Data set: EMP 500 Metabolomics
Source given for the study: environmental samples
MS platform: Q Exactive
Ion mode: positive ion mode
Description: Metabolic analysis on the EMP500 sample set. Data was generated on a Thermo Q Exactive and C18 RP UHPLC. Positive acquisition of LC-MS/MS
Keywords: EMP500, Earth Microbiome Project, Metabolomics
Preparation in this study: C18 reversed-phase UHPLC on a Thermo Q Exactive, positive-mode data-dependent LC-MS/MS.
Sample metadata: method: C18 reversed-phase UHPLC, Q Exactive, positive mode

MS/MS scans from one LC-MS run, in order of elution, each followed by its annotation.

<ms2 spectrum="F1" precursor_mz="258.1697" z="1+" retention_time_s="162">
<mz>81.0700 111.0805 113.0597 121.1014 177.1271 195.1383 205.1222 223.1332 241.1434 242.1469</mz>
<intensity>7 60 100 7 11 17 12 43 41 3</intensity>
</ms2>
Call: Ion formula C13H24NO4+; adduct and structure open. Class: Lactones.
Fragment ions: 81.0700 C6H9+; 111.0805 C7H11O+; 113.0597 C6H9O2+; 121.1014 C9H13+; 177.1271 C12H17O+ loss of CH7NO3; 195.1383 C12H19O2+ loss of CH5NO2; 205.1222 C13H17O2+ loss of 2 H2O + NH3; 223.1332 C13H19O3+ loss of H2O + NH3; 241.1434 C13H21O4+ loss of NH3

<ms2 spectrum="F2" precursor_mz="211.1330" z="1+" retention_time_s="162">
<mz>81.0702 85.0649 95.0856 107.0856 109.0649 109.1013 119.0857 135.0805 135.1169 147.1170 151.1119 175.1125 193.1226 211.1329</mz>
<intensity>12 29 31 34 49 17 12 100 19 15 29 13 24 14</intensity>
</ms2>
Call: C12H19O3+; most likely C12H18O3 as [M+H]+. No structure assigned.
Fragment ions: 81.0702 C6H9+; 85.0649 C5H9O+; 95.0856 C7H11+; 107.0856 C8H11+; 109.0649 C7H9O+; 109.1013 C8H13+; 119.0857 C9H11+ loss of C3H8O3; 135.0805 C9H11O+ loss of C3H8O2; 135.1169 C10H15+ loss of C2H4O3; 147.1170 C11H15+ loss of CH2O2 + H2O; 151.1119 C10H15O+ loss of C2H4O2; 175.1125 C12H15O+ loss of 2 H2O; 193.1226 C12H17O2+ loss of H2O; 211.1329 C12H19O3+ (precursor)

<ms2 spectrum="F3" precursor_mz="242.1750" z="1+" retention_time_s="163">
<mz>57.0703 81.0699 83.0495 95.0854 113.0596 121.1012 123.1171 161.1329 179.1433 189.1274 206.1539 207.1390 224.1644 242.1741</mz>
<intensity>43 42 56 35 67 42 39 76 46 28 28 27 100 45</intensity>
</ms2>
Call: Ion formula C13H24NO3+; adduct and structure open.
Fragment ions: 57.0703 C4H9+; 81.0699 C6H9+; 83.0495 C5H7O+; 95.0854 C7H11+; 113.0596 C6H9O2+; 121.1012 C9H13+; 123.1171 C9H15+; 161.1329 C12H17+ loss of CH7NO3; 179.1433 C12H19O+ loss of CH5NO2; 189.1274 C13H17O+ loss of 2 H2O + NH3; 206.1539 C13H20NO+ loss of 2 H2O; 207.1390 C13H19O2+ loss of H2O + NH3; 224.1644 C13H22NO2+ loss of H2O; 242.1741 C13H24NO3+ (precursor)

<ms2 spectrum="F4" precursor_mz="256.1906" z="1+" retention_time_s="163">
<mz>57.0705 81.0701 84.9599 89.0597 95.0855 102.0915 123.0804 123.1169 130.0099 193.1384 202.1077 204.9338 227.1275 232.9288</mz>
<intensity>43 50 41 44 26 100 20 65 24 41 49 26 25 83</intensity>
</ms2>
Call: Ion formula C14H26NO3+; adduct and structure open.
Fragment ions: 57.0705 C4H9+; 81.0701 C6H9+; 95.0855 C7H11+; 123.0804 C8H11O+; 123.1169 C9H15+

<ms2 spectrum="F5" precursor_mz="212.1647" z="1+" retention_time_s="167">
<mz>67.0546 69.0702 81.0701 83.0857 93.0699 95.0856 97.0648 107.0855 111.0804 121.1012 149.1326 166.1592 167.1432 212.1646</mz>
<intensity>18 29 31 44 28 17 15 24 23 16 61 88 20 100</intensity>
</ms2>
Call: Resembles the [M+H-H2O]+ spectrum of Dodecanedioic acid (O=C(O)CCCCCCCCCCC(=O)O, m/z 213.1485); the precursor differs by +HN -O. (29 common, 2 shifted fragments) That gives C12H22NO2+. Treat the relationship as a lead only.
Fragment ions: 67.0546 C5H7+; 69.0702 C5H9+; 81.0701 C6H9+; 83.0857 C6H11+; 93.0699 C7H9+; 95.0856 C7H11+; 97.0648 C6H9O+; 107.0855 C8H11+; 111.0804 C7H11O+; 121.1012 C9H13+ loss of C3H9NO2; 149.1326 C11H17+ loss of CH5NO2; 166.1592 C11H20N+ loss of CH2O2; 167.1432 C11H19O+ loss of CH3NO; 212.1646 C12H22NO2+ (precursor)

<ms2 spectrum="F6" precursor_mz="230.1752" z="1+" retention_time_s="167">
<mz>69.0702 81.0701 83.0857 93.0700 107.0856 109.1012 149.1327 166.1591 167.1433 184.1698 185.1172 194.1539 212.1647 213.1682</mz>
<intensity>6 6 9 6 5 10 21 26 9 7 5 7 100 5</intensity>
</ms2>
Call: C12H24NO3+; most likely C12H23NO3 as [M+H]+. No structure assigned. Class: Fatty Acyls.
Fragment ions: 69.0702 C5H9+; 81.0701 C6H9+; 83.0857 C6H11+; 93.0700 C7H9+; 107.0856 C8H11+; 109.1012 C8H13+; 149.1327 C11H17+ loss of CH7NO3; 166.1591 C11H20N+ loss of CH2O2 + H2O; 167.1433 C11H19O+ loss of CH5NO2; 184.1698 C11H22NO+ loss of CH2O2; 185.1172 C10H17O3+ loss of C2H7N; 194.1539 C12H20NO+ loss of 2 H2O; 212.1647 C12H22NO2+ loss of H2O
Ranked candidates for C12H23NO3 [M+H]+: 0.21 12-amino-12-oxododecanoic acid, NC(=O)CCCCCCCCCCC(=O)O (in silico); 0.79 something else

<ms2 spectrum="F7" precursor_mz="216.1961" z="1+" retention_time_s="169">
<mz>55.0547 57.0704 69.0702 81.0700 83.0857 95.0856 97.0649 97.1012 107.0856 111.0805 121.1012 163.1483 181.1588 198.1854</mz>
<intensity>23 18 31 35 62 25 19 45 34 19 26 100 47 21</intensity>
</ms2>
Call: Ion formula C12H26NO2+; adduct and structure open.
Fragment ions: 55.0547 C4H7+; 57.0704 C4H9+; 69.0702 C5H9+; 81.0700 C6H9+; 83.0857 C6H11+; 95.0856 C7H11+; 97.0649 C6H9O+; 97.1012 C7H13+; 107.0856 C8H11+; 111.0805 C7H11O+; 121.1012 C9H13+ loss of C3H13NO2; 163.1483 C12H19+ loss of 2 H2O + NH3; 181.1588 C12H21O+ loss of H2O + NH3; 198.1854 C12H24NO+ loss of H2O

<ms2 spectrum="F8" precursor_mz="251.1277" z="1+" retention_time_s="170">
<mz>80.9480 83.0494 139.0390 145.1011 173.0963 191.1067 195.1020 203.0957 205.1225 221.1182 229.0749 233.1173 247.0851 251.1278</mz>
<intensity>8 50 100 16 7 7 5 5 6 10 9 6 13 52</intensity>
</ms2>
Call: C14H19O4+; most likely C14H18O4 as [M+H]+. No structure assigned.
Fragment ions: 83.0494 C5H7O+; 139.0390 C7H7O3+; 145.1011 C11H13+; 173.0963 C12H13O+ loss of C2H6O3; 191.1067 C12H15O2+ loss of C2H4O2; 195.1020 C11H15O3+ loss of C3H4O; 205.1225 C13H17O2+ loss of CH2O2; 221.1182 C13H17O3+ loss of CH2O; 233.1173 C14H17O3+ loss of H2O; 251.1278 C14H19O4+ (precursor)

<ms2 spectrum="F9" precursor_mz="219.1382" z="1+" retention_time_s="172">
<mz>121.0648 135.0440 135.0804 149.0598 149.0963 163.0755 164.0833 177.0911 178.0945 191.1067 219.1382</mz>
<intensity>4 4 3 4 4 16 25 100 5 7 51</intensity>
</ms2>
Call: Ion formula C14H19O2+; adduct and structure open.
Fragment ions: 121.0648 C8H9O+ loss of C6H10O; 149.0963 C10H13O+ loss of C4H6O; 163.0755 C10H11O2+ loss of C4H8; 164.0833 C10H12O2+•; 177.0911 C11H13O2+ loss of C3H6; 191.1067 C12H15O2+ loss of C2H4; 219.1382 C14H19O2+ (precursor)
Ranked candidates for C14H18O2 [M+H]+: 0.06 2,2,7,7-tetramethyl-3,6-dihydrofuro[3,2-g][1]benzofuran, CC1(C)Cc2ccc3c(c2O1)OC(C)(C)C3; 0.05 3,8-dimethyl-2,3,4,7,8,9-hexahydropyrano[2,3-g]chromene, CC1COc2cc3c(cc2C1)OCC(C)C3; 0.04 2,2-dimethyl-7-(2-methylprop-2-enoxy)-3H-1-benzofuran, C=C(C)COc1cccc2c1OC(C)(C)C2; 0.85 something else

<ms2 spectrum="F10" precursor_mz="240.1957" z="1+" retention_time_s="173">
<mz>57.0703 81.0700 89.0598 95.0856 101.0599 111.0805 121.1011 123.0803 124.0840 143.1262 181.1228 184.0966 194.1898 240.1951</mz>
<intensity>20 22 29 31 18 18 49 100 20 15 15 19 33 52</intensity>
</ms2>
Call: Ion formula C14H26NO2+; adduct and structure open.
Fragment ions: 57.0703 C4H9+; 81.0700 C6H9+; 95.0856 C7H11+; 101.0599 C5H9O2+; 111.0805 C7H11O+; 121.1011 C9H13+; 123.0803 C8H11O+; 181.1228 C11H17O2+ loss of C3H9N; 194.1898 C13H24N+ loss of CH2O2; 240.1951 C14H26NO2+ (precursor)

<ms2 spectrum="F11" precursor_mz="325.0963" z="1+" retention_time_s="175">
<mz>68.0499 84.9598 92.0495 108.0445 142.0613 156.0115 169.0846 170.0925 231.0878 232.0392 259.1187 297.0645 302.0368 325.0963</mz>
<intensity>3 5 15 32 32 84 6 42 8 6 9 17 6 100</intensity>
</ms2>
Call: Level 3: related to the [M+H]+ ion of sulfacytine, CCn1ccc(NS(=O)(=O)c2ccc(N)cc2)nc1=O, with +CH2O (+30.0106 Da). (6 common, 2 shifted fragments) Likely C13H16N4O4S, observed as [M+H]+. The scaffold is a hypothesis.
Fragment ions: 68.0499 C4H6N+; 92.0495 C6H6N+; 108.0445 C6H6NO+; 142.0613 C5H8N3O2+; 156.0115 C6H6NO2S+; 170.0925 C7H12N3O2+; 325.0963 C13H17N4O4S+ (precursor)

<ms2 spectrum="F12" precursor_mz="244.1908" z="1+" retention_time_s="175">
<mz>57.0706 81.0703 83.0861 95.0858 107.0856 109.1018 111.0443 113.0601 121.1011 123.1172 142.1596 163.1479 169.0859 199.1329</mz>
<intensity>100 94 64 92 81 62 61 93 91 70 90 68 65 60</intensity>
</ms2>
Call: Ion formula C13H26NO3+; adduct and structure open.
Fragment ions: 57.0706 C4H9+; 81.0703 C6H9+; 83.0861 C6H11+; 95.0858 C7H11+; 107.0856 C8H11+; 109.1018 C8H13+; 111.0443 C6H7O2+; 113.0601 C6H9O2+; 121.1011 C9H13+; 123.1172 C9H15+; 163.1479 C12H19+ loss of CH7NO3; 199.1329 C11H19O3+ loss of C2H7N

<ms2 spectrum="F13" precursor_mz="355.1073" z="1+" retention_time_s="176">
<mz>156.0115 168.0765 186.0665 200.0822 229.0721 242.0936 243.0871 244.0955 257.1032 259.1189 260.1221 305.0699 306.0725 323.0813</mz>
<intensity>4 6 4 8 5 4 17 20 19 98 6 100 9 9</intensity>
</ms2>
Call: C14H19N4O5S+; most likely C14H18N4O5S as [M+H]+. No structure assigned.
Fragment ions: 168.0765 C7H10N3O2+; 186.0665 C10H8N3O+; 200.0822 C11H10N3O+; 229.0721 C11H9N4O2+; 242.0936 C13H12N3O2+; 243.0871 C12H11N4O2+; 244.0955 C12H12N4O2+•; 257.1032 C13H13N4O2+ loss of CH6O3S; 259.1189 C13H15N4O2+ loss of CH4O3S; 305.0699 C13H13N4O3S+ loss of CH6O2; 323.0813 C13H15N4O4S+ loss of CH4O

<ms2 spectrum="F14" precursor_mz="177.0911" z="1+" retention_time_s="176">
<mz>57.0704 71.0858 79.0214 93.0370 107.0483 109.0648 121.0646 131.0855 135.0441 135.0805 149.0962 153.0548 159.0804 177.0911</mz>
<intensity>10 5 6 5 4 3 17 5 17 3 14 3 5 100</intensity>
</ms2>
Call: Ion formula C11H13O2+; adduct and structure open.
Fragment ions: 57.0704 C4H9+; 107.0483 C7H7O+ loss of C4H6O; 109.0648 C7H9O+ loss of C4H4O; 121.0646 C8H9O+ loss of C3H4O; 131.0855 C10H11+ loss of CH2O2; 135.0441 C8H7O2+ loss of C3H6; 135.0805 C9H11O+ loss of C2H2O; 149.0962 C10H13O+ loss of CO; 159.0804 C11H11O+ loss of H2O; 177.0911 C11H13O2+ (precursor)

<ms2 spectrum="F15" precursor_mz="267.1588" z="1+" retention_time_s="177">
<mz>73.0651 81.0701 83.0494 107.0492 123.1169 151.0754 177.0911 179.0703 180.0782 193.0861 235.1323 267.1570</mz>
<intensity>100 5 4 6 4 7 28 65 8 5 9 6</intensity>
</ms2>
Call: Ion formula C15H23O4+; adduct and structure open.
Fragment ions: 73.0651 C4H9O+; 81.0701 C6H9+; 107.0492 C7H7O+; 123.1169 C9H15+; 151.0754 C9H11O2+; 177.0911 C11H13O2+ loss of C4H10O2; 179.0703 C10H11O3+ loss of C5H12O; 193.0861 C11H13O3+ loss of C4H10O; 235.1323 C14H19O3+ loss of CH4O; 267.1570 C15H23O4+ (precursor)

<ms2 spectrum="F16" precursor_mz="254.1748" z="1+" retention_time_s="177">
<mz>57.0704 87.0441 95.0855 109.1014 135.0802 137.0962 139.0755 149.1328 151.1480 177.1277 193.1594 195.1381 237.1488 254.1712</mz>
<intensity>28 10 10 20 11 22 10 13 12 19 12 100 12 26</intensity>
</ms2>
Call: Ion formula C14H24NO3+; adduct and structure open.
Fragment ions: 57.0704 C4H9+; 87.0441 C4H7O2+; 95.0855 C7H11+; 109.1014 C8H13+; 135.0802 C9H11O+; 137.0962 C9H13O+; 139.0755 C8H11O2+; 149.1328 C11H17+; 151.1480 C11H19+; 177.1277 C12H17O+ loss of C2H7NO2; 193.1594 C13H21O+ loss of CH3NO2; 195.1381 C12H19O2+ loss of C2H5NO; 237.1488 C14H21O3+ loss of NH3

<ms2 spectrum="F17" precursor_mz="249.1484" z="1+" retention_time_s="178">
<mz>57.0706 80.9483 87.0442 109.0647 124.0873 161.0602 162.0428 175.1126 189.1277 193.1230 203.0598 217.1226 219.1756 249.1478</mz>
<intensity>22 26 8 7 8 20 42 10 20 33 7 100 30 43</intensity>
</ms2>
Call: Ion formula C15H21O3+; adduct and structure open.
Fragment ions: 57.0706 C4H9+; 87.0442 C4H7O2+; 109.0647 C7H9O+; 161.0602 C10H9O2+ loss of C5H12O; 175.1126 C12H15O+ loss of C3H6O2; 189.1277 C13H17O+ loss of C2H4O2; 193.1230 C12H17O2+ loss of C3H4O; 217.1226 C14H17O2+ loss of CH4O; 249.1478 C15H21O3+ (precursor)

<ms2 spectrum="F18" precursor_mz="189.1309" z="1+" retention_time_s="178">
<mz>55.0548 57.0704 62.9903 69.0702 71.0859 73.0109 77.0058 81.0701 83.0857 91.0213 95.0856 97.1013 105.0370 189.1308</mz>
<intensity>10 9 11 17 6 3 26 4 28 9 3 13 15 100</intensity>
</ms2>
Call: Ion formula C10H21OS+; adduct and structure open.
Fragment ions: 55.0548 C4H7+; 57.0704 C4H9+; 62.9903 CH3OS+; 69.0702 C5H9+; 71.0859 C5H11+; 73.0109 C3H5S+; 77.0058 C2H5OS+; 81.0701 C6H9+; 83.0857 C6H11+; 91.0213 C3H7OS+ loss of C7H14; 95.0856 C7H11+ loss of C3H10OS; 97.1013 C7H13+ loss of C3H8OS; 105.0370 C4H9OS+ loss of C6H12; 189.1308 C10H21OS+ (precursor)

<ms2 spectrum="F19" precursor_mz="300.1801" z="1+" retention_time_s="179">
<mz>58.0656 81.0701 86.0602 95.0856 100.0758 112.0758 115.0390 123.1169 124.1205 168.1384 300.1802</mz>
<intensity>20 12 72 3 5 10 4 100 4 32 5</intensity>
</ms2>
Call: Ion formula C15H26NO5+; adduct and structure open.
Fragment ions: 58.0656 C3H8N+; 81.0701 C6H9+; 86.0602 C4H8NO+; 100.0758 C5H10NO+; 112.0758 C6H10NO+; 115.0390 C5H7O3+; 123.1169 C9H15+; 168.1384 C10H18NO+; 300.1802 C15H26NO5+ (precursor)

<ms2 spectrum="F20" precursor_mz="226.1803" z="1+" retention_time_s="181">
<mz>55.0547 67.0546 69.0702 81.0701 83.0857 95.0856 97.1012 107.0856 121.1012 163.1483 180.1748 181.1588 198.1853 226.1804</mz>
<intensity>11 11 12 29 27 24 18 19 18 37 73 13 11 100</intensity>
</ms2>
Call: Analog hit: FA 13:1;O2 | [M+H-H2O]+ | delta -0.9840 | +HN -O. (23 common, 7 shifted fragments) That gives C13H24NO2+. Probably O replaced by NH (such as acid to amide); the site is not known. The scaffold is a hypothesis.
Fragment ions: 55.0547 C4H7+; 67.0546 C5H7+; 69.0702 C5H9+; 81.0701 C6H9+; 83.0857 C6H11+; 95.0856 C7H11+; 97.1012 C7H13+; 107.0856 C8H11+; 121.1012 C9H13+; 163.1483 C12H19+ loss of CH5NO2; 180.1748 C12H22N+ loss of CH2O2; 181.1588 C12H21O+ loss of CH3NO; 226.1804 C13H24NO2+ (precursor)

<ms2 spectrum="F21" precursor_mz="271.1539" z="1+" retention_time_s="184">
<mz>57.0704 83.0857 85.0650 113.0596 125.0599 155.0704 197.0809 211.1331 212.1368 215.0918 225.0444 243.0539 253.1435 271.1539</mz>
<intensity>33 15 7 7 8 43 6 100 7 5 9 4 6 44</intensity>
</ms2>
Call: Tentative composition C14H23O5+.
Fragment ions: 57.0704 C4H9+; 83.0857 C6H11+; 85.0650 C5H9O+; 113.0596 C6H9O2+; 125.0599 C7H9O2+; 155.0704 C8H11O3+; 197.0809 C10H13O4+ loss of C4H10O; 211.1331 C12H19O3+ loss of C2H4O2; 215.0918 C10H15O5+ loss of C4H8; 253.1435 C14H21O4+ loss of H2O; 271.1539 C14H23O5+ (precursor)

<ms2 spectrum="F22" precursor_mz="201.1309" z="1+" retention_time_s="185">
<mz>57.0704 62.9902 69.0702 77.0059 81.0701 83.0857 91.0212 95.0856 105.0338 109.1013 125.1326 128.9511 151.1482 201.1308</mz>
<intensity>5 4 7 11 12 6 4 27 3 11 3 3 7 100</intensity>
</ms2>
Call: Ion formula C11H21OS+; adduct and structure open.
Fragment ions: 57.0704 C4H9+; 62.9902 CH3OS+; 69.0702 C5H9+; 77.0059 C2H5OS+; 81.0701 C6H9+; 83.0857 C6H11+; 91.0212 C3H7OS+; 95.0856 C7H11+; 109.1013 C8H13+ loss of C3H8OS; 125.1326 C9H17+ loss of C2H4OS; 151.1482 C11H19+ loss of H2OS; 201.1308 C11H21OS+ (precursor)

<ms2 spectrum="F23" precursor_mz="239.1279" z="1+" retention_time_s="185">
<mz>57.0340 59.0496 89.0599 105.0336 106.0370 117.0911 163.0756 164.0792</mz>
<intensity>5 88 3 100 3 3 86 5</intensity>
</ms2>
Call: C13H19O4+; most likely C13H18O4 as [M+H]+. No structure assigned.
Fragment ions: 57.0340 C3H5O+; 59.0496 C3H7O+; 105.0336 C7H5O+; 163.0756 C10H11O2+ loss of C3H8O2
Ranked candidates for C13H18O4 [M+H]+: 0.14 2-[2-(2-methoxyethoxy)ethoxy]-1-phenylethanone, COCCOCCOCC(=O)c1ccccc1; 0.09 1-(2-hydroxypropoxy)propan-2-yl benzoate, CC(O)COCC(C)OC(=O)c1ccccc1; 0.77 something else

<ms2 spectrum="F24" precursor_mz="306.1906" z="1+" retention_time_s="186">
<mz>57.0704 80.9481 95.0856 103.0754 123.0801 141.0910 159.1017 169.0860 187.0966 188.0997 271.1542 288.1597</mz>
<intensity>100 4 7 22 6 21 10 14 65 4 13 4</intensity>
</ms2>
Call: C14H28NO6+; most likely C14H24O6 as [M+NH4]+. No structure assigned.
Fragment ions: 57.0704 C4H9+; 95.0856 C7H11+; 103.0754 C5H11O2+; 123.0801 C8H11O+; 141.0910 C8H13O2+; 159.1017 C8H15O3+; 187.0966 C9H15O4+; 271.1542 C14H23O5+ loss of H2O + NH3

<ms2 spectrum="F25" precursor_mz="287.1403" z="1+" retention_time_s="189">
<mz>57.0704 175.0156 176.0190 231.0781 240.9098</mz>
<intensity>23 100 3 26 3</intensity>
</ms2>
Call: C14H24O4P+; most likely C14H23O4P as [M+H]+. No structure assigned.
Fragment ions: 57.0704 C4H9+; 175.0156 C6H8O4P+; 231.0781 C10H16O4P+ loss of C4H8
Ranked candidates for C14H23O4P [M+H]+: 0.30 (2,4-ditert-butylphenyl) dihydrogen phosphate, CC(C)(C)c1ccc(OP(=O)(O)O)c(C(C)(C)C)c1; 0.20 (3,5-ditert-butylphenyl) dihydrogen phosphate, CC(C)(C)c1cc(OP(=O)(O)O)cc(C(C)(C)C)c1; 0.50 something else

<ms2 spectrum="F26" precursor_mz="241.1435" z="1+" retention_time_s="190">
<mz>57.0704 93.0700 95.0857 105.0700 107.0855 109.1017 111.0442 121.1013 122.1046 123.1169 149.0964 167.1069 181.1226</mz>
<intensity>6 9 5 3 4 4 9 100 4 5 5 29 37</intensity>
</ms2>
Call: C13H21O4+; most likely C13H20O4 as [M+H]+. No structure assigned.
Fragment ions: 57.0704 C4H9+; 93.0700 C7H9+; 95.0857 C7H11+; 111.0442 C6H7O2+; 121.1013 C9H13+; 123.1169 C9H15+; 149.0964 C10H13O+ loss of C3H8O3; 167.1069 C10H15O2+ loss of C3H6O2; 181.1226 C11H17O2+ loss of C2H4O2
Ranked candidates for C13H20O4 [M+H]+: 0.08 dimethyl bicyclo[3.2.2]nonane-1,5-dicarboxylate, COC(=O)C12CCCC(C(=O)OC)(CC1)CC2; 0.07 COC(=O)C1C(C)=CC(OC(C)=O)CC1(C)C; 0.85 something else

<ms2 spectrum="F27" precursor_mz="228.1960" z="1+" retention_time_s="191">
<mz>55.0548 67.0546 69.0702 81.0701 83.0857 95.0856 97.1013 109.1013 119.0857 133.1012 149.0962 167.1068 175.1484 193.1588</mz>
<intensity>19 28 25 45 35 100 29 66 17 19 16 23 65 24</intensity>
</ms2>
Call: Ion formula C13H26NO2+; adduct and structure open. Class: Fatty Acyls.
Fragment ions: 55.0548 C4H7+; 67.0546 C5H7+; 69.0702 C5H9+; 81.0701 C6H9+; 83.0857 C6H11+; 95.0856 C7H11+; 97.1013 C7H13+; 109.1013 C8H13+; 119.0857 C9H11+; 133.1012 C10H13+ loss of C3H13NO2; 175.1484 C13H19+ loss of 2 H2O + NH3; 193.1588 C13H21O+ loss of H2O + NH3

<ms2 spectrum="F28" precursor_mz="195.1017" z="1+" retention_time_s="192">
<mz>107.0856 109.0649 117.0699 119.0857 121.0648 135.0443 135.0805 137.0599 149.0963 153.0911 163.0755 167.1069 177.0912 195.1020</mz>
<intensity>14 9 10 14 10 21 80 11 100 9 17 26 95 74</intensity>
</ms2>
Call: Ion formula C11H15O3+; adduct and structure open.
Fragment ions: 107.0856 C8H11+ loss of C3H4O3; 109.0649 C7H9O+ loss of C4H6O2; 117.0699 C9H9+ loss of C2H6O3; 119.0857 C9H11+ loss of C2H4O3; 121.0648 C8H9O+ loss of C3H6O2; 135.0443 C8H7O2+ loss of C3H8O; 135.0805 C9H11O+ loss of C2H4O2; 137.0599 C8H9O2+ loss of C3H6O; 149.0963 C10H13O+ loss of CH2O2; 153.0911 C9H13O2+ loss of C2H2O; 163.0755 C10H11O2+ loss of CH4O; 167.1069 C10H15O2+ loss of CO; 177.0912 C11H13O2+ loss of H2O; 195.1020 C11H15O3+ (precursor)

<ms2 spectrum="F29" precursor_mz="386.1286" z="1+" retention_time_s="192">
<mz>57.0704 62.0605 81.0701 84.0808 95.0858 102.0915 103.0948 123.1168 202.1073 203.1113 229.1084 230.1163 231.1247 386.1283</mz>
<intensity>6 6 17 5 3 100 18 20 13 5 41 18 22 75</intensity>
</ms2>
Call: C18H20N5O3S+; most likely C18H19N5O3S as [M+H]+. No structure assigned.
Fragment ions: 57.0704 C4H9+; 62.0605 C2H8NO+; 81.0701 C6H9+; 84.0808 C5H10N+; 102.0915 C5H12NO+; 123.1168 C9H15+; 229.1084 C12H13N4O+; 230.1163 C12H14N4O+•; 231.1247 C12H15N4O+; 386.1283 C18H20N5O3S+ (precursor)
Ranked candidates for C18H19N5O3S [M+H]+: 0.41 Nc1ccc(S(=O)(=O)Nc2nc3ccccc3nc2N2CCOCC2)cc1; 0.59 something else

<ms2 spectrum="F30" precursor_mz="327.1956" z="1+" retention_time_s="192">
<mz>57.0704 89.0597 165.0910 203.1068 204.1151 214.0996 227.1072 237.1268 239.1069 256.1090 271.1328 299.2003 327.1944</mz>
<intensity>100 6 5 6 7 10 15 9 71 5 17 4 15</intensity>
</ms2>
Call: Ion formula C21H27O3+; adduct and structure open.
Fragment ions: 57.0704 C4H9+; 165.0910 C10H13O2+; 203.1068 C13H15O2+; 214.0996 C14H14O2+•; 227.1072 C15H15O2+; 237.1268 C17H17O+ loss of C4H10O2; 239.1069 C16H15O2+ loss of C5H12O; 271.1328 C17H19O3+ loss of C4H8; 299.2003 C20H27O2+ loss of CO; 327.1944 C21H27O3+ (precursor)
